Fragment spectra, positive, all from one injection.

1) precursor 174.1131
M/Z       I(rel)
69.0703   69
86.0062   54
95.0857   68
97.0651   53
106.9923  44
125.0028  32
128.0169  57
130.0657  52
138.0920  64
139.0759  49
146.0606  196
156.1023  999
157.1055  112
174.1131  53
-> Ion C8H16NO3+, likely [M+H]+ of C8H15NO3; structure open. RT = 77 s.
Chance of each structure for C8H15NO3 [M+H]+: 8-amino-3-oxooctanoic acid, NCCCCCC(=O)CC(=O)O, p=10% | not listed, p=90%

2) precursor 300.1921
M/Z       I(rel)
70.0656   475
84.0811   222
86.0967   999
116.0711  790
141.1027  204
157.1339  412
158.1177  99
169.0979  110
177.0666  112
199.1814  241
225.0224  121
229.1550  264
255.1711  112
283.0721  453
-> Assigned ions: 157.1339 C8H17N2O+, 116.0711 C5H10NO2+, 86.0967 C5H12N+, 70.0656 C4H8N+. Ion C14H26N3O4+, likely [M+H]+ of C14H25N3O4; structure open. Class: Carboxylic acids and derivatives. RT = 82 s.
Chance of each structure for C14H25N3O4 [M+H]+: Ala-Ile-Pro, CCC(C)C(NC(=O)C(C)N)C(=O)N1CCCC1C(=O)O, p=50% | Ala-Leu-Pro, CC(C)CC(NC(=O)C(C)N)C(=O)N1CCCC1C(=O)O, p=4% | Leu-Ala-Pro, CC(C)CC(N)C(=O)NC(C)C(=O)N1CCCC1C(=O)O, p=3% | not listed, p=43%

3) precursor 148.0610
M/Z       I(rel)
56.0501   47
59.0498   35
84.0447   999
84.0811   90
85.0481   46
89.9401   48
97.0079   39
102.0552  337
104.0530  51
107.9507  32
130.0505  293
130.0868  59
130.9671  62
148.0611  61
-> The precursor loses H2O (water) to 130.0505, CH2O2 (formic acid (or H2O + CO)) to 102.0552. [M+H]+ of C5H9NO4. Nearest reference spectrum glutamic acid, NC(CCC(=O)O)C(=O)O; the fit is partial, so an isomer is as likely. Class: Organic acids and derivatives / Carboxylic acids and derivatives. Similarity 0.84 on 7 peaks. RT = 86 s

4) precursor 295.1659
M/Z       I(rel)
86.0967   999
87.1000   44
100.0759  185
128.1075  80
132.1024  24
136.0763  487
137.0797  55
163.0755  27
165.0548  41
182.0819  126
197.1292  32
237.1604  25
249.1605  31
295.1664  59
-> Diagnostic: 136.0763 tyrosine immonium, 86.0967 leucine/isoleucine immonium. Tentative: Ile-Tyr (C15H22N2O4, [M+H]+), CCC(C)C(N)C(=O)NC(Cc1ccc(O)cc1)C(=O)O, or a close isomer. Class: Organic acids and derivatives / Carboxylic acids and derivatives. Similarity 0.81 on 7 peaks. RT = 90 s

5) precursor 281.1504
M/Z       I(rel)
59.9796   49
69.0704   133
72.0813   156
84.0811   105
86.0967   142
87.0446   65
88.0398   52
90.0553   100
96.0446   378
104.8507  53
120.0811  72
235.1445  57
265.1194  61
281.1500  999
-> Peaks explained: 96.0446 C5H6NO+, 90.0553 C3H8NO2+, 86.0967 C5H12N+, 84.0811 C5H10N+, 72.0813 C4H10N+, 69.0704 C5H9+. Ion C14H21N2O4+, likely [M+H]+ of C14H20N2O4; structure open. Class: Carboxylic acids and derivatives. RT = 90 s

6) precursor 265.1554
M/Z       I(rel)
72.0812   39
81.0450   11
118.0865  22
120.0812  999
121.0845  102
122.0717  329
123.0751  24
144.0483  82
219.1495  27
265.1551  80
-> Peaks explained: 219.1495 C13H19N2O+, 120.0812 C8H10N+, 72.0812 C4H10N+. Phenylalanylvaline, C14H20N2O3, [M+H]+, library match (level 2). SMILES CC(C)C(NC(=O)C(N)Cc1ccccc1)C(=O)O A positional isomer or stereoisomer could give the same spectrum. (Organic acids and derivatives > Carboxylic acids and derivatives). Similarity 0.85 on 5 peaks. RT = 92 s

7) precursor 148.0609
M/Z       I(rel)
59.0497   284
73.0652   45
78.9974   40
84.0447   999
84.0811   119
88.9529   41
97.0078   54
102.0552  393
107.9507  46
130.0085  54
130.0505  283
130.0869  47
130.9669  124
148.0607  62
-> The precursor loses H2O (water) to 130.0505, CH2O2 (formic acid (or H2O + CO)) to 102.0552. Formula C5H9NO4, ion [M+H]+. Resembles glutamic acid (C(N)(CCC(=O)O)C(=O)O) but not peak for peak; possibly an isomer. Compound class: Organic acids and derivatives > Carboxylic acids and derivatives. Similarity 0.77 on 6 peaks. RT = 97 s

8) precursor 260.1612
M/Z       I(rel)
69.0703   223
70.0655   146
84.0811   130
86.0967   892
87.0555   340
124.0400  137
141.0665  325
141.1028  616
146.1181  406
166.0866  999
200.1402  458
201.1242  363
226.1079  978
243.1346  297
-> Peaks explained: 201.1242 C9H17N2O3+, 200.1402 C9H18N3O2+, 166.0866 C9H12NO2+, 146.1181 C7H16NO2+, 141.1028 C7H13N2O+, 86.0967 C5H12N+. Ion C11H22N3O4+, likely [M+H]+ of C11H21N3O4; structure open. Class: Carboxylic acids and derivatives. RT = 103 s.
Chance of each structure for C11H21N3O4 [M+H]+: CCC(C)C(NC(=O)C(N)CC(N)=O)C(=O)OC (in silico), p=10% | not listed, p=90%

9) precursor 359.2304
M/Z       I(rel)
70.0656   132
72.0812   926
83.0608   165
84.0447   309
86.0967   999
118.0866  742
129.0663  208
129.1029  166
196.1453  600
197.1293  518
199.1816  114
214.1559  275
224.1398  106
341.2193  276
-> Assigned ions: 118.0866 C5H12NO2+, 86.0967 C5H12N+, 72.0812 C4H10N+. Ion C16H31N4O5+, likely [M+H]+ of C16H30N4O5; structure open. RT = 106 s.
Chance of each structure for C16H30N4O5 [M+H]+: Gln-Leu-Val, CC(C)CC(NC(=O)C(N)CCC(N)=O)C(=O)NC(C(=O)O)C(C)C, p=12% | Gln-Ile-Val, CCC(C)C(NC(=O)C(N)CCC(N)=O)C(=O)NC(C(=O)O)C(C)C, p=8% | not listed, p=80%

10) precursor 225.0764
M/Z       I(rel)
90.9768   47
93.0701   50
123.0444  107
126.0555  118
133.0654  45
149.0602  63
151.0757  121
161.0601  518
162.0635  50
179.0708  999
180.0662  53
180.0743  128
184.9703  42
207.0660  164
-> Main product ions: 207.0660 C11H11O4+, 179.0708 C10H11O3+, 161.0601 C10H9O2+, 151.0757 C9H11O2+, 149.0602 C9H9O2+, 123.0444 C7H7O2+. Ion C11H13O5+, likely [M+H]+ of C11H12O5; structure open. RT = 108 s

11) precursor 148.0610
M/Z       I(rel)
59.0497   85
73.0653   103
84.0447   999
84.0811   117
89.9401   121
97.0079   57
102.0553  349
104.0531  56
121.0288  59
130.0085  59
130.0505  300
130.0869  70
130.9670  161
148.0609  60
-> Fragments: 102.0553 C4H8NO2+, 84.0447 C4H6NO+. glutamic acid, NC(CCC(=O)O)C(=O)O; C5H9NO4, [M+H]+. No standard was run. Class: Carboxylic acids and derivatives. RT = 108 s.
Chance of each structure for C5H9NO4 [M+H]+: glutamic acid, NC(CCC(=O)O)C(=O)O, p=91% | not listed, p=9%

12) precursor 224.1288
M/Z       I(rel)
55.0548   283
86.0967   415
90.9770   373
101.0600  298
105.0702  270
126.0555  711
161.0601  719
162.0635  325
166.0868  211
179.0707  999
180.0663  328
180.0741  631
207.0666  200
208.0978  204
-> Fragment formulas: 179.0707 C10H11O3+, 161.0601 C10H9O2+, 126.0555 C6H8NO2+, 86.0967 C5H12N+. The ion is C12H18NO3+. RT = 108 s

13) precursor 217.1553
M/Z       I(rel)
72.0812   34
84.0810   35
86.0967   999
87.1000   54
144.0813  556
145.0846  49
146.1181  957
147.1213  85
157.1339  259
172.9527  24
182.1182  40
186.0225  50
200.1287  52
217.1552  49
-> Assigned ions: 146.1181 C7H16NO2+, 86.0967 C5H12N+. Ion C10H21N2O3+, likely [M+H]+ of C10H20N2O3; structure open. Class: Carboxylic acids and derivatives. RT = 118 s.
Chance of each structure for C10H20N2O3 [M+H]+: COC(=O)C(CC(C)C)NC(=O)C(C)N (in silico), p=7% | CCC(C)C(NC(=O)C(C)N)C(=O)OC (in silico), p=3% | not listed, p=90%

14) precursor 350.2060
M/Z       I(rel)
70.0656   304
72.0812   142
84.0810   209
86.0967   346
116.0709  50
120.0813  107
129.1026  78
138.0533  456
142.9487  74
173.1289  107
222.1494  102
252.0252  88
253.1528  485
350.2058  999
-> Main product ions: 253.1528 C11H22N2NaO3+, 138.0533 C5H9NNaO2+, 86.0967 C5H12N+. Ion C16H29N3NaO4+, likely [M+Na]+ of C16H29N3O4; structure open. Class: Carboxylic acids and derivatives. RT = 119 s.
Chance of each structure for C16H29N3O4 [M+Na]+: Ile-Val-Pro, CCC(C)C(N)C(=O)NC(C(=O)N1CCCC1C(=O)O)C(C)C, p=4% | Leu-Val-Pro, CC(C)CC(N)C(=O)NC(C(=O)N1CCCC1C(=O)O)C(C)C, p=3% | Val-Ile-Pro, CCC(C)C(NC(=O)C(N)C(C)C)C(=O)N1CCCC1C(=O)O, p=3% | not listed, p=90%

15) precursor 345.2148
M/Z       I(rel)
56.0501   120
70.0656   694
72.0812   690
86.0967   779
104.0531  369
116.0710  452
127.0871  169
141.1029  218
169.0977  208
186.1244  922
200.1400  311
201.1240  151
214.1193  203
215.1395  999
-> Fragment formulas: 215.1395 C10H19N2O3+, 186.1244 C8H16N3O2+, 86.0967 C5H12N+. Ion C15H29N4O5+, likely [M+H]+ of C15H28N4O5; structure open. RT = 120 s

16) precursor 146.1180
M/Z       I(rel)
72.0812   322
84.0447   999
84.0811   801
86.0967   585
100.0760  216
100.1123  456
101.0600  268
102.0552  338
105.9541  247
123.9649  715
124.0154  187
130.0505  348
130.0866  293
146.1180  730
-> Main product ions: 100.1123 C6H14N+, 86.0967 C5H12N+, 84.0811 C5H10N+, 84.0447 C4H6NO+. The ion is C7H16NO2+. RT = 127 s

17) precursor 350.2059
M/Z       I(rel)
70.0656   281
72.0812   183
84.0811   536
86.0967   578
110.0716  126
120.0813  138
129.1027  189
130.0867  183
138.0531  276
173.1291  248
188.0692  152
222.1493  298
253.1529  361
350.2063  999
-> Fragments: 253.1529 C11H22N2NaO3+, 86.0967 C5H12N+, 84.0811 C5H10N+. Ion C16H29N3NaO4+, likely [M+Na]+ of C16H29N3O4; structure open. RT = 130 s

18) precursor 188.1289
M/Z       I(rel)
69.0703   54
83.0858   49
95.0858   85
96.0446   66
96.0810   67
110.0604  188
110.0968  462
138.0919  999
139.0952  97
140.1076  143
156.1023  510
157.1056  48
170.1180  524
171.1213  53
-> Main product ions: 170.1180 C9H16NO2+, 156.1023 C8H14NO2+, 138.0919 C8H12NO+, 110.0968 C7H12N+. Ion C9H18NO3+, likely [M+H]+ of C9H17NO3; structure open. RT = 132 s

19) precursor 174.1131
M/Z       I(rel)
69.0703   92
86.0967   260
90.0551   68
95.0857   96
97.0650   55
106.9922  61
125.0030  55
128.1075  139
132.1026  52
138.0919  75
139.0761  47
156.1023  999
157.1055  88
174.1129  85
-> Assigned ions: 156.1023 C8H14NO2+, 138.0919 C8H12NO+, 128.1075 C7H14NO+, 95.0857 C7H11+, 86.0967 C5H12N+, 69.0703 C5H9+. Ion C8H16NO3+, likely [M+H]+ of C8H15NO3; structure open. RT = 134 s.
Chance of each structure for C8H15NO3 [M+H]+: N-acetyl-l-leucine, CC(=O)NC(CC(C)C)C(=O)O, p=8% | acetyl (2S,3S)-2-amino-3-methylpentanoate, CCC(C)C(N)C(=O)OC(C)=O, p=4% | N-Acetyl-allo-isoleucine, CCC(C)C(NC(C)=O)C(=O)O, p=4% | N-acetyl-d-norleucine, CCCCC(NC(C)=O)C(=O)O, p=3% | not listed, p=81%

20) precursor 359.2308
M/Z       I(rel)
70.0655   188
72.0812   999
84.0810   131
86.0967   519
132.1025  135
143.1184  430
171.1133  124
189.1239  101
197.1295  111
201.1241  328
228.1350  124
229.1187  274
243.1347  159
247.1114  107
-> Fragments: 201.1241 C9H17N2O3+, 143.1184 C7H15N2O+, 86.0967 C5H12N+, 72.0812 C4H10N+. Ion C16H31N4O5+, likely [M+H]+ of C16H30N4O5; structure open. RT = 139 s

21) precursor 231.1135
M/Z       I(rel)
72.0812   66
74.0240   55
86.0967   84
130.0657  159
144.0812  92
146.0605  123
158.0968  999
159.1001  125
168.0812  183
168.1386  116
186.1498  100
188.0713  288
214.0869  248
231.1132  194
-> Fragments: 188.0713 C11H10NO2+, 158.0968 C11H12N+. C13H14N2O2, [M+H]+: Tetrahydroharman-3-carboxylic acid or an isomer (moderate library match). CC1NC(C(=O)O)Cc2c1[nH]c1ccccc21. Class: Alkaloids and derivatives > Harmala alkaloids. RT = 140 s

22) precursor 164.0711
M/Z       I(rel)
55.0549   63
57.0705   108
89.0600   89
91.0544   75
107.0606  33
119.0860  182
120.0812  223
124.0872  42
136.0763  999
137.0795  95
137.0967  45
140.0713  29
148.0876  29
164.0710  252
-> Fragment formulas: 136.0763 C8H10NO+, 120.0812 C8H10N+, 91.0544 C7H7+. The ion is C9H10NO2+. RT = 162 s

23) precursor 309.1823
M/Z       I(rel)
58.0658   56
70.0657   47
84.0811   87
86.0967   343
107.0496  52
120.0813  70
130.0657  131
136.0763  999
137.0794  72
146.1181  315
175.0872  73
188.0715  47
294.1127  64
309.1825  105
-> Main product ions: 146.1181 C7H16NO2+, 136.0763 C8H10NO+, 86.0967 C5H12N+. Ion C16H25N2O4+, likely [M+H]+ of C16H24N2O4; structure open. Class: Carboxylic acids and derivatives. RT = 162 s.
Chance of each structure for C16H24N2O4 [M+H]+: COC(=O)C(CC(C)C)NC(=O)C(N)Cc1ccc(O)cc1 (in silico), p=7% | CCC(C)C(NC(=O)C(N)Cc1ccc(O)cc1)C(=O)OC (in silico), p=4% | not listed, p=89%

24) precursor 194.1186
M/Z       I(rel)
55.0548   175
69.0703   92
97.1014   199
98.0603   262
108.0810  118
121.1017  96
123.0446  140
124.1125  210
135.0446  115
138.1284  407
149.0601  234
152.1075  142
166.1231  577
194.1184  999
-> Peaks explained: 166.1231 C10H16NO+, 138.1284 C9H16N+. The ion is C11H16NO2+. RT = 163 s

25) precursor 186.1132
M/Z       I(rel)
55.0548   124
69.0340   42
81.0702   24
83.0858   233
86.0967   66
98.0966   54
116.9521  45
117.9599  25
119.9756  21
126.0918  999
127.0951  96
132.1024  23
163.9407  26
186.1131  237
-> Main product ions: 126.0918 C7H12NO+, 83.0858 C6H11+, 55.0548 C4H7+. Ion C9H16NO3+, likely [M+H]+ of C9H15NO3; structure open. RT = 169 s

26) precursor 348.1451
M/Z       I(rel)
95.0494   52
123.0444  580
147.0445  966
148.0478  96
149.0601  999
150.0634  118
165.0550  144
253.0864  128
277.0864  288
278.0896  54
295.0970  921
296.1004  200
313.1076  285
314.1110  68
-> Fragment formulas: 149.0601 C9H9O2+, 147.0445 C9H7O2+. Ion C18H22NO6+, likely [M+NH4]+ of C18H18O6; structure open. RT = 179 s.
Chance of each structure for C18H18O6 [M+NH4]+: O=C(O)CC(c1cccc(O)c1)C(CC(=O)O)c1cccc(O)c1 (in silico), p=12% | O=C(O)CCc1ccc(Oc2cc(CCC(=O)O)ccc2O)cc1, p=4% | not listed, p=84%

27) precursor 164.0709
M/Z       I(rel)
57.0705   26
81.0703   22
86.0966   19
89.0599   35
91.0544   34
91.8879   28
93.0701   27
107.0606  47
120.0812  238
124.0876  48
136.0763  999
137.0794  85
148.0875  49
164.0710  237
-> The ion is C9H10NO2+. RT = 184 s

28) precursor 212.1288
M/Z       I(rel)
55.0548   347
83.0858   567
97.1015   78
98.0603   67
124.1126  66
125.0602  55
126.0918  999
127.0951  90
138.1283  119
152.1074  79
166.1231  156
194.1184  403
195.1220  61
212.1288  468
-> Peaks explained: 194.1184 C11H16NO2+, 126.0918 C7H12NO+, 83.0858 C6H11+. The ion is C11H18NO3+. RT = 185 s

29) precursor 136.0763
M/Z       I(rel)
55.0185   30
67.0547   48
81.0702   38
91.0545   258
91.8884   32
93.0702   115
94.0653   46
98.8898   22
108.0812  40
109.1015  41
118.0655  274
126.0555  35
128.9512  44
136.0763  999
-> Fragments: 118.0655 C8H8N+, 91.0545 C7H7+. The ion is C8H10NO+. RT = 188 s

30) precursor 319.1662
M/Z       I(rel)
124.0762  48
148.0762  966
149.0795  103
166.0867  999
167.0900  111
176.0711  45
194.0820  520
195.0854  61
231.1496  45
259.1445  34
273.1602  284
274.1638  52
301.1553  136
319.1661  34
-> Main product ions: 273.1602 C16H21N2O2+, 194.0820 C10H12NO3+, 166.0867 C9H12NO2+, 148.0762 C9H10NO+. The ion is C17H23N2O4+. RT = 190 s

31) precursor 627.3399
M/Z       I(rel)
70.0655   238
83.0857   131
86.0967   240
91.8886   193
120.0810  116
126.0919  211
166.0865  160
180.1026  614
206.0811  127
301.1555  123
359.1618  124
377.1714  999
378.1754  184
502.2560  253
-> Fragment formulas: 377.1714 C19H25N2O6+, 180.1026 C10H14NO2+. Ion C33H47N4O8+, likely [M+H]+ of C33H46N4O8; structure open. Class: Tetrapyrroles and derivatives. RT = 200 s

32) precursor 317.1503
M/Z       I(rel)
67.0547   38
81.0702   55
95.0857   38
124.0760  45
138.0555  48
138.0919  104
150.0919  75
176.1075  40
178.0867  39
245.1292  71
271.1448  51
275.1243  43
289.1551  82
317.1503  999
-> Fragment formulas: 289.1551 C16H21N2O3+, 138.0919 C8H12NO+. Best ion formula, uncertain: C17H21N2O4+. RT = 236 s.
Chance of each structure for C17H20N2O4 [M+H]+: 1-(4-methyl-3,5-dinitrophenyl)adamantane, Cc1c([N+](=O)[O-])cc(C23CC4CC(CC(C4)C2)C3)cc1[N+](=O)[O-], p=14% | not listed, p=86%

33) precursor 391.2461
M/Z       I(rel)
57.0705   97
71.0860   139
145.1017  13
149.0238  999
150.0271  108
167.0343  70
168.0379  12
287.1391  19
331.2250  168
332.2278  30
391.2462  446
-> Ion C21H36NaO5+, likely [M+Na]+ of C21H36O5; structure open. RT = 247 s.
Chance of each structure for C21H36O5 [M+Na]+: 1,2r-diacetoxy-4r-hydroxy-n-heptadeca-16-yne, C#CCCCCCCCCCCCC(O)CC(COC(C)=O)OC(C)=O, p=10% | [(2R,4R)-2-acetyloxy-1-hydroxyheptadec-16-yn-4-yl] acetate, C#CCCCCCCCCCCCC(CC(CO)OC(C)=O)OC(C)=O, p=10% | 1,4r-diacetoxy-2r-hydroxy-n-heptadec-16-yne, C#CCCCCCCCCCCCC(CC(O)COC(C)=O)OC(C)=O, p=4% | not listed, p=76%

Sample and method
Organism or sample type: Homo sapiens
Instrument: Q Exactive
This injection: material form: aqueous; treatment: omnivore diet; method: Q Exactive, C18 reverse phase, positive mode; material: feces; extract: methanol-water (1:1)
Project: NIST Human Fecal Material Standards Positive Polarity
